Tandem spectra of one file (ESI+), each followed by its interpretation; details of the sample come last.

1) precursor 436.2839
[312.159 1000] "C19H22NO3+"
[105.070 321] "C8H9+"
[368.221 158] "C23H30NO3+ (loss of C5H8)"
[69.070 121] "C5H9+"
[313.161 45]
[312.196 33]
C28H38NO3+; most likely C28H37NO3 as [M+H]+. No structure assigned. (p = 0.95). Elutes at 7.3 min.

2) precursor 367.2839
[81.070 1000] "C6H9+"
[95.085 971] "C7H11+"
[67.055 634] "C5H7+"
[109.101 435] "C8H13+"
[123.117 219] "C9H15+"
[137.132 212] "C10H17+"
[93.070 185] "C7H9+"
[121.101 181] "C9H13+"
[107.085 170] "C8H11+"
[173.132 150] "C13H17+"
[135.117 141] "C10H15+"
[279.230 141] "C18H31O2+ (loss of C4H8O2)"
[69.070 136] "C5H9+"
[149.132 129] "C11H17+"
[83.085 129] "C6H11+"
[243.210 118]
[147.117 99] "C11H15+"
[119.085 99] "C9H11+"
Ion formula C22H39O4+; adduct and structure open. (p = 0.99). Elutes at 7.3 min.

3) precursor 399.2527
[381.242 1000] "C25H33O3+ (loss of H2O)"
[399.252 819] "C25H35O4+ (precursor)"
[343.190 402] "C21H27O4+ (loss of C4H8)"
[363.230 226]
[325.180 156] "C21H25O3+ (loss of C4H10O)"
[273.147 101]
[135.116 87] "C10H15+"
[121.101 84] "C9H13+"
[259.204 82]
[371.257 81] "C24H35O3+ (loss of CO)"
[329.210 80] "C21H29O3+ (loss of C4H6O)"
[382.245 76]
[203.143 74] "C14H19O+"
[255.136 71]
[149.132 66] "C11H17+"
[173.132 63] "C13H17+"
[313.179 61] "C20H25O3+ (loss of C5H10O)"
[311.198 61]
Ion formula C25H35O4+; adduct and structure open. (p = 1.00). Elutes at 7.4 min.

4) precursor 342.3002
[86.060 1000] "C4H8NO+"
[104.071 242] "C4H10NO2+"
[283.262 144]
[87.044 92] "C4H7O2+"
[57.070 38] "C4H9+"
[95.086 37] "C7H11+"
[71.086 37] "C5H11+"
GABA-C16:0, C20H39NO3, [M+H]+, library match (level 2). SMILES C(CCCCCCCCCCCCC)CC(=O)NCCCC(=O)O Alternative with the same formula: N-Stearoylglycine. Elutes at 7.4 min.

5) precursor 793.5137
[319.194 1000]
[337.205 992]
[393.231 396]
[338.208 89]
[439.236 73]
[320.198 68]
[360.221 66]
Not annotated. Elutes at 7.4 min.

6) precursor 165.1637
[81.070 1000] "C6H9+ (loss of C6H12)"
[67.055 875] "C5H7+ (loss of C7H14)"
[95.085 777] "C7H11+ (loss of C5H10)"
[124.087 623]
[148.087 481]
[109.101 409] "C8H13+ (loss of C4H8)"
[142.967 405]
[83.060 347]
[107.060 224]
[125.082 206]
[115.964 181]
[147.117 95]
[79.054 94] "C6H7+ (loss of C6H14)"
[123.117 85] "C9H15+ (loss of C3H6)"
[165.164 81] "C12H21+ (precursor)"
[101.025 74]
[137.096 72]
[149.070 71]
Ion formula C12H21+; adduct and structure open. (p = 0.98). Elutes at 7.5 min.

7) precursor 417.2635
[381.242 1000] "C25H33O3+ (loss of 2 H2O)"
[399.253 515] "C25H35O4+ (loss of H2O)"
[417.259 418] "C25H37O5+ (precursor)"
[343.190 161] "C21H27O4+ (loss of C4H10O)"
[363.231 141] "C25H31O2+ (loss of 3 H2O)"
[149.132 127] "C11H17+"
[382.245 118]
[269.189 86] "C19H25O+"
[273.148 85] "C17H21O3+"
[107.085 53] "C8H11+"
[69.070 51] "C5H9+"
[135.117 50] "C10H15+"
[329.209 46] "C21H29O3+ (loss of C4H8O2)"
[339.193 45]
[313.180 43] "C20H25O3+"
[353.248 40]
[259.205 37]
[293.136 37]
Ion formula C25H37O5+; adduct and structure open. (p = 0.98). Elutes at 7.5 min.

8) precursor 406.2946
[406.295 1000] "C24H40NO4+ (precursor)"
[360.290 212] "C23H38NO2+ (loss of CH2O2)"
[336.219 102]
[269.039 94]
[208.133 71] "C12H18NO2+"
[176.143 31] "C12H18N+"
[278.212 31] "C17H28NO2+"
[62.982 29]
[388.284 26] "C24H38NO3+ (loss of H2O)"
[222.149 25] "C13H20NO2+"
[152.071 20] "C8H10NO2+"
[384.042 19]
[69.070 18] "C5H9+"
[248.163 18] "C15H22NO2+"
[280.153 18] "C15H22NO4+"
[304.226 16] "C19H30NO2+"
[95.085 16] "C7H11+"
[163.135 15]
Ion formula C24H40NO4+; adduct and structure open. (p = 0.99). Elutes at 7.5 min.

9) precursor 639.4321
[100.112 1000] "C6H14N+"
[299.233 184] "C16H31N2O3+"
[86.096 161] "C5H12N+"
[327.227 159] "C17H31N2O4+"
[228.159 123] "C12H22NO3+"
[72.081 100] "C4H10N+"
[285.216 93] "C15H29N2O3+"
[611.434 62]
[172.133 45] "C9H18NO2+"
[458.324 33]
[146.118 32]
C33H59N4O8+; most likely C33H58N4O8 as [M+H]+. No structure assigned. (p = 0.99). Elutes at 7.5 min.
Candidates for C33H58N4O8 [M+H]+, with the chance of each: Sporidesmolide-I, CC(C)CC1N=C(O)C(C(C)C)N=C(O)C(C(C)C)OC(=O)C(CC(C)C)N(C)C(=O)C(C(C)C)N=C(O)C(C(C)C)OC1=O: 30%; CC(C)CC1NC(=O)C(C(C)C)NC(=O)CC(C)COC(=O)C(CC(C)C)N(C)C(=O)C(C(C)C)NC(=O)C(C(C)C)OC1=O: 15%; something else: 55%

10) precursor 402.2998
[278.174 1000] "C16H24NO3+"
[334.235 186]
[346.237 131] "C21H32NO3+ (loss of C4H8)"
[69.070 128] "C5H9+"
[402.298 104] "C25H40NO3+ (precursor)"
[279.178 36]
C25H40NO3+; most likely C25H39NO3 as [M+H]+. No structure assigned. (p = 0.96). Elutes at 7.6 min.
Candidates for C25H39NO3 [M+H]+, with the chance of each: CCCCCC1=C(NCC(C)C)C(O)=C(CC=C(C)CCC=C(C)C)C(=O)C1=O: 42%; CCCCCC1=C(NCCCC)C(O)=C(CC=C(C)CCC=C(C)C)C(=O)C1=O: 25%; CCCCCc1cc(O)c(CC=C(C)CCC=C(C)C)c(O)c1C(=O)NC(C)C: 5%; something else: 28%

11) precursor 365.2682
[365.268 1000] "C22H37O4+ (precursor)"
[347.258 288] "C22H35O3+ (loss of H2O)"
[263.200 245] "C17H27O2+"
[203.052 83]
[185.042 45]
[57.070 23] "C4H9+"
[305.245 18]
[348.261 18]
[85.065 13] "C5H9O+"
[107.086 12] "C8H11+"
[97.102 12] "C7H13+"
Ion formula C22H37O4+; adduct and structure open. (p = 0.99). Elutes at 7.6 min.
Candidates for C22H36O4 [M+H]+, with the chance of each: CC(C)CCC(=O)C1(C)C(O)=C(C(=O)CC(C)C)C(=O)C1CCC(C)C: 9%; CC(C)CCC1=C(O)C(C)(CCC(C)C)C(=O)C(C(=O)CC(C)C)=C1O: 5%; something else: 86%

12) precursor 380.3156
[72.081 1000] "C4H10N+"
[118.086 721] "C5H12NO2+"
[81.070 50] "C6H9+"
[334.309 49] "C22H40NO+ (loss of CH2O2)"
[95.085 48] "C7H11+"
[67.055 43] "C5H7+"
[55.055 36]
C23H42NO3+; most likely C23H41NO3 as [M+H]+. No structure assigned. Class: Carboxylic acids and derivatives. (p = 0.97). Elutes at 7.7 min.

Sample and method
Source given for the study: C57BL/6N
Mass spectrometer: Q Exactive
Time: pre sleep deprivation
Extract: methanol-water (1:1)
Method: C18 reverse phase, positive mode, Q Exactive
Latitude and longitude as deposited: 42.06 N, 87.67 W
Material: control food
Dataset: ONR Primary - Stool
Keywords: sleep, GNPS, ONR, Stool, Metabolomics
Repository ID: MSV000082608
